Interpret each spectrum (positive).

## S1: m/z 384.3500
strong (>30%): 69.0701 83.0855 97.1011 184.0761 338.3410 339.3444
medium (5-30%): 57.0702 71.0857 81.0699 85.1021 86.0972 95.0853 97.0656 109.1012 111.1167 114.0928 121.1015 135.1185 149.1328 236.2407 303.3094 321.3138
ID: C23H45NO3, [M+H]+: C(CCCCC)CCCCCCCCCCC(=O)NC(CC(C)C)C(=O)O or an isomer (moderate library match). The spectrum does not place double bonds or branches. Elutes at 343 s.
Annotated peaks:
- 57.0702 C4H9+
- 69.0701 C5H9+
- 71.0857 C5H11+
- 81.0699 C6H9+
- 83.0855 C6H11+
- 85.1021 C6H13+
- 86.0972 C5H12N+
- 95.0853 C7H11+
- 97.0656 C6H9O+
- 97.1011 C7H13+
- 109.1012 C8H13+
- 111.1167 C8H15+
- 121.1015 C9H13+
- 149.1328 C11H17+
- 321.3138 C22H41O+ (loss of CH5NO2)
- 338.3410 C22H44NO+ (loss of CH2O2)

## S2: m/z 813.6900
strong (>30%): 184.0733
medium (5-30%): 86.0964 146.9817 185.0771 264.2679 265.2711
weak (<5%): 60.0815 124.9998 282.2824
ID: Likely formula C47H93N2O6P ([M+H]+, ion C47H94N2O6P+). Likely class: Sphingolipids. Estimated probability 0.98. Elutes at 433 s.
Annotated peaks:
- 86.0964 C5H12N+
- 124.9998 C2H6O4P+
- 184.0733 C5H15NO4P+
- 264.2679 C18H34N+

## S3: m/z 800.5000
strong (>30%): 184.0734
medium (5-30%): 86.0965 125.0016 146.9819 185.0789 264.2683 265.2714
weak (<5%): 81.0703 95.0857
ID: Composition C42H75NO11P+; not identified further. Estimated probability 0.94. Elutes at 392 s.
Annotated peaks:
- 86.0965 C5H12N+
- 184.0734 C5H15NO4P+
- 264.2683 C18H34N+

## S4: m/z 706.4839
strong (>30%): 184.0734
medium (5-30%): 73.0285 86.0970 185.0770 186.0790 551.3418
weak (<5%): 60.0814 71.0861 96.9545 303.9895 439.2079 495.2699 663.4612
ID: [M+H]+ of PC O-32:7, C40H68NO7P (rule-based lipid annotation). Sum composition; the individual chains are not resolved. Elutes at 448 s.
Annotated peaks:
- 73.0285 C3H5O2+
- 86.0970 C5H12N+
- 184.0734 C5H15NO4P+

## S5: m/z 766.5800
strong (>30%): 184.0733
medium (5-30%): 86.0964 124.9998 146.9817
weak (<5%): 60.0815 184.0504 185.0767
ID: Composition C44H81NO7P+; not identified further. Likely class: Glycerophospholipids. Estimated probability 0.99. Elutes at 457 s.
Annotated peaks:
- 86.0964 C5H12N+
- 124.9998 C2H6O4P+
- 184.0733 C5H15NO4P+

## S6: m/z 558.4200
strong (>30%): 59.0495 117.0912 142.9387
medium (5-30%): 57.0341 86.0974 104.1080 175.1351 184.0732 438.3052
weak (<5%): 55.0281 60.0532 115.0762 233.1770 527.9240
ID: Composition C27H60NO10+; not identified further. Likely class: Organooxygen compounds. Estimated probability 0.92. Elutes at 261 s.
Annotated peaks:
- 57.0341 C3H5O+
- 59.0495 C3H7O+
- 115.0762 C6H11O2+
- 117.0912 C6H13O2+
- 175.1351 C12H17N+•
- 184.0732 C9H12O4+•

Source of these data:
Organism or sample type: Homo sapiens
Instrument: Q Exactive
Preparation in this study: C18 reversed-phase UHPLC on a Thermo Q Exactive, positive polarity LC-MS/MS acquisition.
Material: blood plasma
Method: C18 RP-UHPLC, positive mode, Q Exactive
Data set: ONR HumanStudy
